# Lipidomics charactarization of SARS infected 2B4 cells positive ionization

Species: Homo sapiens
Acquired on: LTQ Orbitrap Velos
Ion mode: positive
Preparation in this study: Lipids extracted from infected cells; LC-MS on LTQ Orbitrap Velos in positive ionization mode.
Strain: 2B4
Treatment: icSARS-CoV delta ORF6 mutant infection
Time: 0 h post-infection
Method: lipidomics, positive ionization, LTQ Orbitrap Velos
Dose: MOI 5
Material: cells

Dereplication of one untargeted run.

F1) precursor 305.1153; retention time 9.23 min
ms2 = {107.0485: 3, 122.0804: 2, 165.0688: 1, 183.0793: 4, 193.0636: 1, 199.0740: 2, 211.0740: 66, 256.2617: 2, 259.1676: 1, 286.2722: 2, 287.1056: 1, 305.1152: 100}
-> The ion is C20H17O3+. Confidence 1.00.
Peak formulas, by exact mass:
  305.1152 = C20H17O3+ precursor
  211.0740 = C14H11O2+
  183.0793 = C13H11O+
  107.0485 = C7H7O+

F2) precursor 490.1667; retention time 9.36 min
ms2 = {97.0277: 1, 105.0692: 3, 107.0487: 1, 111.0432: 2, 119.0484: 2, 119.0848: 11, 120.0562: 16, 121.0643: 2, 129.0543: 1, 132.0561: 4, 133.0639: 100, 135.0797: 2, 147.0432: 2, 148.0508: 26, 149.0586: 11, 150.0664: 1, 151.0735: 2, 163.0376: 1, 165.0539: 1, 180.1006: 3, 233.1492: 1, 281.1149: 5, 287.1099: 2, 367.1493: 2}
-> The ion is best explained as C24H28NO10+.
Peak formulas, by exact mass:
  281.1149 = C18H17O3+
  149.0586 = C9H9O2+
  148.0508 = C9H8O2+•
  133.0639 = C9H9O+
  120.0562 = C8H8O+•
  119.0848 = C9H11+

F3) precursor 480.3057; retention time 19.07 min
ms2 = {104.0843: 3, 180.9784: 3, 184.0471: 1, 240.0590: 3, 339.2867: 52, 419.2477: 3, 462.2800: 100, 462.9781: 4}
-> Lipid: LPE 18:1 (C23H46NO7P, [M+H]+).
Peak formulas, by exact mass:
  339.2867 = C21H39O3+

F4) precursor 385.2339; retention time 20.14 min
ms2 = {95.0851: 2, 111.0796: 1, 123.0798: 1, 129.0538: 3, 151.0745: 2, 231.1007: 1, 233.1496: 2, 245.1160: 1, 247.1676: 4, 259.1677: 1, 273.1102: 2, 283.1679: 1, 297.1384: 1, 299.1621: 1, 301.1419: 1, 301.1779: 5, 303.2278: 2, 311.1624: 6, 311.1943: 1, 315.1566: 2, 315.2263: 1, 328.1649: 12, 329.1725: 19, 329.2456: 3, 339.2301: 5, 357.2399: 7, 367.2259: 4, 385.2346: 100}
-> The ion is C24H33O4+. Confidence 0.98.
Peak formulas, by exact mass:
  385.2346 = C24H33O4+ precursor
  367.2259 = C24H31O3+
  357.2399 = C23H33O3+
  339.2301 = C23H31O2+
  329.2456 = C22H33O2+
  329.1725 = C20H25O4+
  328.1649 = C20H24O4+•
  315.1566 = C19H23O4+
  311.1624 = C20H23O3+
  301.1779 = C19H25O3+
  301.1419 = C18H21O4+
  299.1621 = C19H23O3+
  283.1679 = C19H23O2+
  273.1102 = C16H17O4+
  259.1677 = C17H23O2+
  247.1676 = C16H23O2+
  245.1160 = C15H17O3+
  231.1007 = C14H15O3+
  151.0745 = C9H11O2+
  129.0538 = C6H9O3+
  123.0798 = C8H11O+
  111.0796 = C7H11O+
  95.0851 = C7H11+

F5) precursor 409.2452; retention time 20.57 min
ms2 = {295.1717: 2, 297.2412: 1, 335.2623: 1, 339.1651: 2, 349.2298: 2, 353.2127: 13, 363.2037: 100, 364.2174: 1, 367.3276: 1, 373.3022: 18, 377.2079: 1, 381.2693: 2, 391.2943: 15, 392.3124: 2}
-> The ion is C25H33N2O3+. Confidence 0.91.
Peak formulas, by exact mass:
  363.2037 = C23H27N2O2+
